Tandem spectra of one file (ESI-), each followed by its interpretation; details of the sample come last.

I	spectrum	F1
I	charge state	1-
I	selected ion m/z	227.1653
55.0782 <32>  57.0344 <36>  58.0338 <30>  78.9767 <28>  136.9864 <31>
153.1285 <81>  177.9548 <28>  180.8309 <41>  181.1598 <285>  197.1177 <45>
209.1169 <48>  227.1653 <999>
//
Ion formula C13H23O3-; adduct and structure open. Confidence 0.99. Collision energy 27.5.
Peak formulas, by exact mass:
m/z 57.0344 C3H5O-
m/z 153.1285 C10H17O- loss of C3H6O2
m/z 181.1598 C12H21O- loss of CH2O2
m/z 197.1177 C11H17O3- loss of C2H6
m/z 227.1653 C13H23O3- (precursor)

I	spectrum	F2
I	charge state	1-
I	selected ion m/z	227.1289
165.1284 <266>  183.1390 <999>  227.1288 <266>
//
Ion formula C12H19O4-; adduct and structure open. Class: Fatty Acyls. Confidence 1.00. Collision energy 27.5.
Peak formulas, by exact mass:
m/z 165.1284 C11H17O- loss of CH2O3
m/z 183.1390 C11H19O2- loss of CO2
m/z 227.1288 C12H19O4- (precursor)

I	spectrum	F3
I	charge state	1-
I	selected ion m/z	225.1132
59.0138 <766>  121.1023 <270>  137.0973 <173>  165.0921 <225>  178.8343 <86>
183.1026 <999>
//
Ion formula C12H17O4-; adduct and structure open. Confidence 1.00. Collision energy 27.5.
Peak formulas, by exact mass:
m/z 59.0138 C2H3O2-
m/z 121.1023 C9H13-
m/z 137.0973 C9H13O- loss of C3H4O3
m/z 165.0921 C10H13O2- loss of C2H4O2
m/z 183.1026 C10H15O3- loss of C2H2O

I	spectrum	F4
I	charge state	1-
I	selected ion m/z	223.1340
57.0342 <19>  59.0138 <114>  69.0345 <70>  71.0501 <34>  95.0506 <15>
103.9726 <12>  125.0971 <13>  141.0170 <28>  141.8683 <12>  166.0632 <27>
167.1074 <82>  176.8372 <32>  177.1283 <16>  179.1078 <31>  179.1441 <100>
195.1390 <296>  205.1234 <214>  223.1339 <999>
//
Ion formula C13H19O3-; adduct and structure open. Class: Fatty Acyls. Confidence 1.00. Collision energy 27.5.
Peak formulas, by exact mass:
m/z 57.0342 C3H5O-
m/z 59.0138 C2H3O2-
m/z 69.0345 C4H5O-
m/z 71.0501 C4H7O-
m/z 95.0506 C6H7O-
m/z 125.0971 C8H13O- loss of C5H6O2
m/z 167.1074 C10H15O2- loss of C3H4O
m/z 177.1283 C12H17O- loss of CH2O2
m/z 179.1078 C11H15O2- loss of C2H4O
m/z 179.1441 C12H19O- loss of CO2
m/z 195.1390 C12H19O2- loss of CO
m/z 205.1234 C13H17O2- loss of H2O
m/z 223.1339 C13H19O3- (precursor)

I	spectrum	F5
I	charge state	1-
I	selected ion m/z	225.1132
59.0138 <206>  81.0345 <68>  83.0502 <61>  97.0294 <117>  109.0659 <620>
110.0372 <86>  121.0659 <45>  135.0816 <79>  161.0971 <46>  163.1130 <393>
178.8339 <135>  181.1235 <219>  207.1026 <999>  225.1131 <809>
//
Ion formula C12H17O4-; adduct and structure open. Confidence 1.00. Collision energy 27.5.
Peak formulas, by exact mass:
m/z 59.0138 C2H3O2-
m/z 81.0345 C5H5O-
m/z 83.0502 C5H7O-
m/z 97.0294 C5H5O2-
m/z 109.0659 C7H9O-
m/z 121.0659 C8H9O-
m/z 135.0816 C9H11O- loss of C3H6O3
m/z 161.0971 C11H13O- loss of CH2O2 + H2O
m/z 163.1130 C11H15O- loss of CH2O3
m/z 181.1235 C11H17O2- loss of CO2
m/z 207.1026 C12H15O3- loss of H2O
m/z 225.1131 C12H17O4- (precursor)

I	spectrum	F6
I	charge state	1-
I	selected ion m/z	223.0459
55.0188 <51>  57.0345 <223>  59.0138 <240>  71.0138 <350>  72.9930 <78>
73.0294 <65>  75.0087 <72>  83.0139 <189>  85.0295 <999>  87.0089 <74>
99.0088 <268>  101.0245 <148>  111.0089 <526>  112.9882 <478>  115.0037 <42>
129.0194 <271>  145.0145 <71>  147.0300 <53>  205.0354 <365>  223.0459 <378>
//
C7H11O8-; most likely C7H12O8 as [M-H]-. No structure assigned. Class: Organooxygen compounds. Confidence 0.99. Collision energy 27.5.
Peak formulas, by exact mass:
m/z 55.0188 C3H3O-
m/z 57.0345 C3H5O-
m/z 59.0138 C2H3O2-
m/z 71.0138 C3H3O2-
m/z 72.9930 C2HO3-
m/z 73.0294 C3H5O2-
m/z 75.0087 C2H3O3-
m/z 83.0139 C4H3O2-
m/z 85.0295 C4H5O2-
m/z 87.0089 C3H3O3-
m/z 99.0088 C4H3O3-
m/z 101.0245 C4H5O3-
m/z 111.0089 C5H3O3-
m/z 112.9882 C4HO4-
m/z 115.0037 C4H3O4-
m/z 129.0194 C5H5O4- loss of C2H6O4
m/z 145.0145 C5H5O5- loss of C2H6O3
m/z 147.0300 C5H7O5- loss of C2H4O3
m/z 205.0354 C7H9O7- loss of H2O
m/z 223.0459 C7H11O8- (precursor)
Candidates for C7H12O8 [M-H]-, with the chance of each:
12% 2,3,5-trihydroxy-4-methoxyhexanedioic acid, COC(C(O)C(=O)O)C(O)C(O)C(=O)O
3% 2,3,4-trihydroxy-5-methoxyhexanedioic acid, COC(C(=O)O)C(O)C(O)C(O)C(=O)O (in silico)
85% something else

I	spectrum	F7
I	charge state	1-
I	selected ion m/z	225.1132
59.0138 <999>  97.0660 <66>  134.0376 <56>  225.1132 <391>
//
Ion formula C12H17O4-; adduct and structure open. Confidence 1.00. Collision energy 27.5.
Peak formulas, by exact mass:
m/z 59.0138 C2H3O2-
m/z 97.0660 C6H9O-
m/z 225.1132 C12H17O4- (precursor)

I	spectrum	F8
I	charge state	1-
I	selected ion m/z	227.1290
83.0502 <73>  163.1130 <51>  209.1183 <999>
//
Ion formula C12H19O4-; adduct and structure open. Confidence 1.00. Collision energy 27.5.
Peak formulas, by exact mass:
m/z 83.0502 C5H7O-
m/z 163.1130 C11H15O- loss of CH2O2 + H2O
m/z 209.1183 C12H17O3- loss of H2O

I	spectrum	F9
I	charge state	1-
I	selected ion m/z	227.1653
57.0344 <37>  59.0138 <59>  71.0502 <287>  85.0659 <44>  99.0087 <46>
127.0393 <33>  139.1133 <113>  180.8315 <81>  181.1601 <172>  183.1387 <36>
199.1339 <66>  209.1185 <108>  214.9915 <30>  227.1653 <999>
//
Ion formula C13H23O3-; adduct and structure open. Confidence 0.99. Collision energy 27.5.
Peak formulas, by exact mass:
m/z 57.0344 C3H5O-
m/z 59.0138 C2H3O2-
m/z 71.0502 C4H7O-
m/z 85.0659 C5H9O-
m/z 99.0087 C4H3O3-
m/z 127.0393 C6H7O3-
m/z 139.1133 C9H15O- loss of C4H8O2
m/z 181.1601 C12H21O- loss of CH2O2
m/z 183.1387 C11H19O2- loss of C2H4O
m/z 199.1339 C11H19O3- loss of C2H4
m/z 227.1653 C13H23O3- (precursor)

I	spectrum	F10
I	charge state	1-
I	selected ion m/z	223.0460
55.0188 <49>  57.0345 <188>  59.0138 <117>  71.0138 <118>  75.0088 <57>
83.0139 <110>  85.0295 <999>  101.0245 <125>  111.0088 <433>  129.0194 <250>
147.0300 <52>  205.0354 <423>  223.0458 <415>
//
C7H11O8-; most likely C7H12O8 as [M-H]-. No structure assigned. Class: Organooxygen compounds. Confidence 1.00. Collision energy 27.5.
Peak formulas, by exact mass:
m/z 55.0188 C3H3O-
m/z 57.0345 C3H5O-
m/z 59.0138 C2H3O2-
m/z 71.0138 C3H3O2-
m/z 75.0088 C2H3O3-
m/z 83.0139 C4H3O2-
m/z 85.0295 C4H5O2-
m/z 101.0245 C4H5O3-
m/z 111.0088 C5H3O3-
m/z 129.0194 C5H5O4- loss of C2H6O4
m/z 147.0300 C5H7O5- loss of C2H4O3
m/z 205.0354 C7H9O7- loss of H2O
m/z 223.0458 C7H11O8- (precursor)
Candidates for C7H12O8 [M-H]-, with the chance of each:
40% 2,3,5-trihydroxy-4-methoxyhexanedioic acid, COC(C(O)C(=O)O)C(O)C(O)C(=O)O
5% 2,3,5,6-tetrahydroxyheptanedioic acid, O=C(O)C(O)C(O)CC(O)C(O)C(=O)O
4% 2,3,4,5-tetrahydroxy-3-methylhexanedioic acid, CC(O)(C(O)C(=O)O)C(O)C(O)C(=O)O
3% 2,3,4,5-tetrahydroxy-2-methylhexanedioic acid, CC(O)(C(=O)O)C(O)C(O)C(O)C(=O)O
48% something else

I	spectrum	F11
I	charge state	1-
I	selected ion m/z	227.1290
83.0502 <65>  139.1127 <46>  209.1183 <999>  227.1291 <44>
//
Ion formula C12H19O4-; adduct and structure open. Confidence 1.00. Collision energy 27.5.
Peak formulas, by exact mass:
m/z 83.0502 C5H7O-
m/z 139.1127 C9H15O- loss of C3H4O3
m/z 209.1183 C12H17O3- loss of H2O
m/z 227.1291 C12H19O4- (precursor)

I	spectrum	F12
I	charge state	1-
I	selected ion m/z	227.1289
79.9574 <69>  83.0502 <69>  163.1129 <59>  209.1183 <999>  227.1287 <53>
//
Ion formula C12H19O4-; adduct and structure open. Confidence 1.00. Collision energy 27.5.
Peak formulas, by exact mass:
m/z 83.0502 C5H7O-
m/z 163.1129 C11H15O- loss of CH2O2 + H2O
m/z 209.1183 C12H17O3- loss of H2O
m/z 227.1287 C12H19O4- (precursor)

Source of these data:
Source given for the study: Sagittaria trifolia
Instrument: Q Exactive
Study: Reference metabolome of Sagittaria trifolia, several tissues, redundant spectra removed
